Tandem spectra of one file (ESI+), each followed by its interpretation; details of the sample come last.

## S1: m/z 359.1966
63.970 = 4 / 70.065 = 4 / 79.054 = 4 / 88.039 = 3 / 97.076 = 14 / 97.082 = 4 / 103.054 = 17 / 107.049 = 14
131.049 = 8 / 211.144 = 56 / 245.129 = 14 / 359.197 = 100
Fragments: 211.144 C11H19N2O2+, 107.049 C7H7O+, 103.054 C8H7+, 97.076 C5H9N2+. Ion formula C20H27N2O4+; adduct and structure open. RT 5.5 min.

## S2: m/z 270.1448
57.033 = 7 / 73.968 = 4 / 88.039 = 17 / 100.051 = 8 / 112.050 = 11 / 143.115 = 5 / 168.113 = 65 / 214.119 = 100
Ion C12H20N3O4+, likely [M+H]+ of C12H19N3O4; structure open. RT 6.0 min.

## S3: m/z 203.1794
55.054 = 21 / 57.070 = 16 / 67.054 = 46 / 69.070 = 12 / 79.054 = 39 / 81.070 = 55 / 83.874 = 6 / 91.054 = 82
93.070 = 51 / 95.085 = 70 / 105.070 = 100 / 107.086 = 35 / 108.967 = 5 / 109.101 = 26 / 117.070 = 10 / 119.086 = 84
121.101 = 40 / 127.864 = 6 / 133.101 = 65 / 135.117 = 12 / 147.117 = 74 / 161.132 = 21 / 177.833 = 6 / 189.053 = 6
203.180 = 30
Ion formula C15H23+; adduct and structure open. RT 6.6 min.

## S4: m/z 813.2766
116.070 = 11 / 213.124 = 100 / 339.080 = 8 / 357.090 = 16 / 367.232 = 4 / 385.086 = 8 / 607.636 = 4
Not annotated. RT 6.7 min.

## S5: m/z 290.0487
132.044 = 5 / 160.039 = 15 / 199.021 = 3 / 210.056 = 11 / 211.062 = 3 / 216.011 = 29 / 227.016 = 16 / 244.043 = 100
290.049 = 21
Ion C14H12NO4S+, likely [M+H]+ of C14H11NO4S; structure open. RT 7.1 min.

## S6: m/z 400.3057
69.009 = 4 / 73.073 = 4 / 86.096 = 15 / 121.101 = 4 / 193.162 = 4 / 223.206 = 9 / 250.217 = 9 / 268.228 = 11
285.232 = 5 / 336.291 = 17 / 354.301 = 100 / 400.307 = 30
Ion C22H42NO5+, likely [M+H]+ of C22H41NO5; structure open. RT 7.8 min.
Candidates for C22H41NO5 [M+H]+, with the chance of each: CCC(C)C(NC(=O)CCCCCCCCCCCCCCC(=O)O)C(=O)O (in silico) (0.17); not listed (0.83)

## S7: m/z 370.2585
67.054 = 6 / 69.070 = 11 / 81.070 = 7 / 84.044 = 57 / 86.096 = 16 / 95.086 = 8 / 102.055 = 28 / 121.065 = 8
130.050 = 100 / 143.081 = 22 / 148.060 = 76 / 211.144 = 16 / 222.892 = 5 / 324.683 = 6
Ion C20H36NO5+, likely [M+H]+ of C20H35NO5; structure open. RT 7.9 min.

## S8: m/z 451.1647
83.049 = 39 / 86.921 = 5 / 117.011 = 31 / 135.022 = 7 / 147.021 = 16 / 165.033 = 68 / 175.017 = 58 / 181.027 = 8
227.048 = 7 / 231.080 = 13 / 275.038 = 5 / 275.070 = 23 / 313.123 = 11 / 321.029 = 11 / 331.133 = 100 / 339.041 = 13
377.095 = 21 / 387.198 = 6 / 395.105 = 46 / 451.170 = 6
Unknown. RT 8.1 min.

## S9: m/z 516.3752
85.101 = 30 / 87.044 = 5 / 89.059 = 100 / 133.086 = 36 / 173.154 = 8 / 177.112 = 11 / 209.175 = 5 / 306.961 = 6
Ion C24H54NO10+, likely [M+NH4]+ of C24H50O10; structure open. Likely class: Organooxygen compounds. RT 8.2 min.
Candidates for C24H50O10 [M+NH4]+, with the chance of each: CCCCCCOCCOCCOCCOCCOCCOCCOCCOCCOCCO (0.47); CCC(C)CCOCCOCCOCCOCCOCCOCCOCCOCCOCCO (in silico) (0.03); not listed (0.50)

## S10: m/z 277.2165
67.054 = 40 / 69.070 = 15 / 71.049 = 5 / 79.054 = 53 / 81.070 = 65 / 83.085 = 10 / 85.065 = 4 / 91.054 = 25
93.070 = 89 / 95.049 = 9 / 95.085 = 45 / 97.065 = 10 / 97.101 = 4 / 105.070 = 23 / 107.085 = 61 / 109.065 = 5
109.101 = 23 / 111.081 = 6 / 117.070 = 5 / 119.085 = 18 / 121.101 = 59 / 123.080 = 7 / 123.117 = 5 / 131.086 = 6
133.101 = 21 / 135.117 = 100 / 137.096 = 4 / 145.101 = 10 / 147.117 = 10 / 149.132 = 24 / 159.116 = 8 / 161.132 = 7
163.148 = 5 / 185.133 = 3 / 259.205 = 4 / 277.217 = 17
Lipid FA 18:3;O (C18H30O3, [M+H-H2O]+), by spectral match. RT 8.2 min.

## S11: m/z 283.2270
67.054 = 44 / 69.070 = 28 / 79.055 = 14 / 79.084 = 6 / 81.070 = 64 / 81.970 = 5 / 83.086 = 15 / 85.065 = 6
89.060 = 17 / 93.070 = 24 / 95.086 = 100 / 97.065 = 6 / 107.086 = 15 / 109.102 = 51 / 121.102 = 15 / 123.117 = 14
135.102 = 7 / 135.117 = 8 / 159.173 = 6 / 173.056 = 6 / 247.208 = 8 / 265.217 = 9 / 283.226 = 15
Fragment formulas: 109.102 C8H13+, 95.086 C7H11+, 93.070 C7H9+, 81.070 C6H9+, 69.070 C5H9+, 67.054 C5H7+. Ion formula C17H31O3+; adduct and structure open. RT 8.3 min.

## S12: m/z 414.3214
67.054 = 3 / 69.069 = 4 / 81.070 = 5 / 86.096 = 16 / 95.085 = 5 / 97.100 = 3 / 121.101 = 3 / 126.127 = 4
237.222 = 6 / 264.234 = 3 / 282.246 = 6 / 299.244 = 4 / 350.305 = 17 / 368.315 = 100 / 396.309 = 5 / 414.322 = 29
Ion C23H44NO5+, likely [M+H]+ of C23H43NO5; structure open. Likely class: Carboxylic acids and derivatives. RT 8.4 min.
Candidates for C23H43NO5 [M+H]+, with the chance of each: CC(C)CC(NC(=O)CCCCCCCCCCCCCCCC(=O)O)C(=O)O (in silico) (0.12); CCC(C)C(NC(=O)CCCCCCCCCCCCCCCC(=O)O)C(=O)O (in silico) (0.04); not listed (0.84)

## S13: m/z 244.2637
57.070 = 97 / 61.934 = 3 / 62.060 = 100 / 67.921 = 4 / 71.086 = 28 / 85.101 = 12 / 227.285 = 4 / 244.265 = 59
Not annotated. RT 8.7 min.

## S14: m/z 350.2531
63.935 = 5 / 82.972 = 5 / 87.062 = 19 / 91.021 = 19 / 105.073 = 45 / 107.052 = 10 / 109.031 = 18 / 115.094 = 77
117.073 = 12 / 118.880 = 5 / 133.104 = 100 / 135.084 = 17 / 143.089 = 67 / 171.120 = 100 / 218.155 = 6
No confident match or formula. RT 8.9 min.

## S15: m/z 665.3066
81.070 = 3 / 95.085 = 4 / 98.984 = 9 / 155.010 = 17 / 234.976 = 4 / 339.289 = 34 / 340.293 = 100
Unassigned. RT 9.0 min.

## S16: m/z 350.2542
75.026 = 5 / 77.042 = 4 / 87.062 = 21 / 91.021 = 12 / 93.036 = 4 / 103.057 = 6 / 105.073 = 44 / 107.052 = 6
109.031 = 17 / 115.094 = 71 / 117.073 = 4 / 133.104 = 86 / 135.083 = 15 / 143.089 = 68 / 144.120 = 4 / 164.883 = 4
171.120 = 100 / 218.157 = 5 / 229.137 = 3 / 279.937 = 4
Unknown. RT 9.0 min.

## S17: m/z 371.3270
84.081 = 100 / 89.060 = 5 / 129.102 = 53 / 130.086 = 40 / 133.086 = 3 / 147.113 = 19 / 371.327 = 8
Level 2: C21H42N2O3 | [M+H]+ | CCCCCCCCCCCCCCC(=O)NC(CCCCN)C(=O)O Chain isomers are possible. RT 9.1 min.

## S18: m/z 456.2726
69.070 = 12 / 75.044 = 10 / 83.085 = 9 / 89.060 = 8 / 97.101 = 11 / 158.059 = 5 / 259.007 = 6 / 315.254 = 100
Assigned ions: 315.254 C18H35O4+, 97.101 C7H13+, 75.044 C3H7O2+, 69.070 C5H9+. Ion formula C20H43NO8P+; adduct and structure open. RT 9.1 min.

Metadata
Source: Amycolatopsis japonicum
MS platform: Orbitrap ID-X
Preparation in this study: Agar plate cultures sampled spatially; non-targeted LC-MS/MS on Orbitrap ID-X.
Sample: setting: agar plate
Dataset: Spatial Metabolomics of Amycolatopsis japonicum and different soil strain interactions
